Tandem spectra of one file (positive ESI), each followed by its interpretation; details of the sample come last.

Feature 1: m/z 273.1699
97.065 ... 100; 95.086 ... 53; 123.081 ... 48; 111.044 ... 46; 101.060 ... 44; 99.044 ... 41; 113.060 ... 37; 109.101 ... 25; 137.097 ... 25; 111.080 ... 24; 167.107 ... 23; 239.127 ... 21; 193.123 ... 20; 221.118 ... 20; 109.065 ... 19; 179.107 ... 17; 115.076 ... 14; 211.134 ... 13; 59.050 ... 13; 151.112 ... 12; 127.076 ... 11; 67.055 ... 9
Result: Ion formula C14H25O5+; adduct and structure open. Observed at 3.3 min.
Fragment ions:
  221.118 = C13H17O3+ (loss of CH8O2)
  211.134 = C12H19O3+ (loss of C2H6O2)
  193.123 = C12H17O2+ (loss of C2H8O3)
  179.107 = C11H15O2+ (loss of C3H10O3)
  167.107 = C10H15O2+
  151.112 = C10H15O+
  137.097 = C9H13O+
  127.076 = C7H11O2+
  115.076 = C6H11O2+
  113.060 = C6H9O2+
  111.080 = C7H11O+
  111.044 = C6H7O2+
  109.101 = C8H13+
  109.065 = C7H9O+
  101.060 = C5H9O2+
  99.044 = C5H7O2+
  97.065 = C6H9O+
  95.086 = C7H11+
  67.055 = C5H7+
  59.050 = C3H7O+

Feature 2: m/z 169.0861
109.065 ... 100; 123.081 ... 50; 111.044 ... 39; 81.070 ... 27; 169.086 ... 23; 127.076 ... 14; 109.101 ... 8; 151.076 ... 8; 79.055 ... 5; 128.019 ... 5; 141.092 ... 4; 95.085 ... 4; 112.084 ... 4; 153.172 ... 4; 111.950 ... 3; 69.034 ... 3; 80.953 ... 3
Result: Ion formula C9H13O3+; adduct and structure open. Observed at 3.4 min.
Fragment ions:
  169.086 = C9H13O3+ (precursor)
  151.076 = C9H11O2+ (loss of H2O)
  141.092 = C8H13O2+ (loss of CO)
  127.076 = C7H11O2+ (loss of C2H2O)
  111.044 = C6H7O2+ (loss of C3H6O)
  109.065 = C7H9O+ (loss of C2H4O2)
  95.085 = C7H11+ (loss of C2H2O3)
  81.070 = C6H9+ (loss of C3H4O3)
  79.055 = C6H7+ (loss of C3H6O3)

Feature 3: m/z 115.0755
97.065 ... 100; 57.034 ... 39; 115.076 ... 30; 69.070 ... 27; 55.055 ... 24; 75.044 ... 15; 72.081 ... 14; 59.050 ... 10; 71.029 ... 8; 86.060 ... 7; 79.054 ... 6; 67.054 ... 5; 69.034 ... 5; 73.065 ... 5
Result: Likely formula C6H10O2 ([M+H]+, ion C6H11O2+). Observed at 3.3 min.
Ranked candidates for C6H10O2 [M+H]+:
  Hexane-2,5-dione, CC(=O)CCC(C)=O: 10%
  4-hydroxyhex-4-en-2-one, CC=C(O)CC(C)=O: 8%
  1-prop-1-en-2-yloxypropan-2-one, C=C(C)OCC(C)=O: 4%
  something else: 78%
Fragment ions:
  115.076 = C6H11O2+ (precursor)
  97.065 = C6H9O+ (loss of H2O)
  79.054 = C6H7+ (loss of 2 H2O)
  75.044 = C3H7O2+ (loss of C3H4)
  73.065 = C4H9O+ (loss of C2H2O)
  69.070 = C5H9+ (loss of CH2O2)
  69.034 = C4H5O+ (loss of C2H6O)
  67.054 = C5H7+ (loss of CH4O2)
  59.050 = C3H7O+ (loss of C3H4O)
  57.034 = C3H5O+ (loss of C3H6O)
  55.055 = C4H7+ (loss of C2H4O2)

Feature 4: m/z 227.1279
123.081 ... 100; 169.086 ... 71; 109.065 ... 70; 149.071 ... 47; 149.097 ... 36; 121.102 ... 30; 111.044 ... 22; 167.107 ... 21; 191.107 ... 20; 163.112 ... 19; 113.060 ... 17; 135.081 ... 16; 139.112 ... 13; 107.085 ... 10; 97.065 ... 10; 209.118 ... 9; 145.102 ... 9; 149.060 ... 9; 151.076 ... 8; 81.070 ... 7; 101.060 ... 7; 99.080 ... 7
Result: Ion formula C12H19O4+; adduct and structure open. Observed at 3.4 min.
Fragment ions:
  209.118 = C12H17O3+ (loss of H2O)
  191.107 = C12H15O2+ (loss of 2 H2O)
  169.086 = C9H13O3+ (loss of C3H6O)
  167.107 = C10H15O2+ (loss of C2H4O2)
  163.112 = C11H15O+ (loss of CH2O2 + H2O)
  149.097 = C10H13O+ (loss of C2H6O3)
  149.060 = C9H9O2+ (loss of C3H10O2)
  145.102 = C11H13+ (loss of CH6O4)
  139.112 = C9H15O+ (loss of C3H4O3)
  135.081 = C9H11O+ (loss of C3H8O3)
  121.102 = C9H13+
  113.060 = C6H9O2+
  111.044 = C6H7O2+
  109.065 = C7H9O+
  107.085 = C8H11+
  101.060 = C5H9O2+
  99.080 = C6H11O+
  97.065 = C6H9O+
  81.070 = C6H9+

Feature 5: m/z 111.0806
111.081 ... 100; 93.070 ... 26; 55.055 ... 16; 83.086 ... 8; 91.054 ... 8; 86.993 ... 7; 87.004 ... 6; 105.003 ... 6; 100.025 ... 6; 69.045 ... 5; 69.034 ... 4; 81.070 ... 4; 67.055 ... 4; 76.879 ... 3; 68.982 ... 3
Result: Ion formula C7H11O+; adduct and structure open. Observed at 3.3 min.
Fragment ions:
  111.081 = C7H11O+ (precursor)
  93.070 = C7H9+ (loss of H2O)
  83.086 = C6H11+ (loss of CO)
  81.070 = C6H9+ (loss of CH2O)
  69.034 = C4H5O+ (loss of C3H6)
  67.055 = C5H7+ (loss of C2H4O)
  55.055 = C4H7+ (loss of C3H4O)

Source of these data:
Species: Homo sapiens
Instrument: Q Exactive
Study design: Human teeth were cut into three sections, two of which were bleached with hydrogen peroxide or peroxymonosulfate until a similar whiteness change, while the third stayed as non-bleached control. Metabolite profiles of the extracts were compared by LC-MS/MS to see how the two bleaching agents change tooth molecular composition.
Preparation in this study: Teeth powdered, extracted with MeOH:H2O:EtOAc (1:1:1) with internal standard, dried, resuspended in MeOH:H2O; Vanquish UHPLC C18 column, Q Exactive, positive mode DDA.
Material: tooth crown (enamel and dentin)
Treatment: peroxymonosulfate bleaching
Method: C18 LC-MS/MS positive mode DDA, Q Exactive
Title: phase 3 300 human teeth samples
MassIVE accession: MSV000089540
